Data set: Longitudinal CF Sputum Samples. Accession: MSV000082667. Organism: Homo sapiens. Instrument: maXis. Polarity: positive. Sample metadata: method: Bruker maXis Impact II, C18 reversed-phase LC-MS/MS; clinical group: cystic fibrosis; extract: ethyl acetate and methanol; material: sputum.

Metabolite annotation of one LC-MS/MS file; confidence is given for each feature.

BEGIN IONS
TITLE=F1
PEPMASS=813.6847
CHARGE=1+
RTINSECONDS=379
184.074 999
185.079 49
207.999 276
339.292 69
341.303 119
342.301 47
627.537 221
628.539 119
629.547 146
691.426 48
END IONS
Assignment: [M+H]+ of SM 42:2;O2, C47H93N2O6P (rule-based lipid annotation).
Peaks:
- 207.999 C5H7NO6P+
- 341.303 C21H41O3+
- 342.301 C20H40NO3+
- 628.539 C37H75NO4P+

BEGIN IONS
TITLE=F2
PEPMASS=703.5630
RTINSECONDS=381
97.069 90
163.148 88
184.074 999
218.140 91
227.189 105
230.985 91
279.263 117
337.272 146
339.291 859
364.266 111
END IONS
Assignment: No annotation.

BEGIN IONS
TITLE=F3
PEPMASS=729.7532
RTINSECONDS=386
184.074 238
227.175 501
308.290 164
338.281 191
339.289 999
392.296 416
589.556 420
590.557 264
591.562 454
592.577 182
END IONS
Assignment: Unknown.

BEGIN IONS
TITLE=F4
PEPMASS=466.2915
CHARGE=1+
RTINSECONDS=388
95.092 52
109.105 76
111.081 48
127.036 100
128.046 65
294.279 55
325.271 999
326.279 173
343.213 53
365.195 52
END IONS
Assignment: Fragments are those of a lysophosphatidylethanolamine. Mass fits LPE 17:1, C22H44NO7P, as [M+H]+.
Peaks:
- 111.081 C7H11O+
- 128.046 C2H11NO3P+
- 294.279 C19H36NO+
- 325.271 C20H37O3+

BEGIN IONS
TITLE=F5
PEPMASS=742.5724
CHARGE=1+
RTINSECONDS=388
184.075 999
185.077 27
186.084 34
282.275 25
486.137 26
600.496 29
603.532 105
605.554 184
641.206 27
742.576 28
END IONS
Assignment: [M+H]+ of PC O-34:3, C42H80NO7P (rule-based lipid annotation).
Peaks:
- 603.532 C39H71O4+
- 605.554 C39H73O4+
- 742.576 precursor
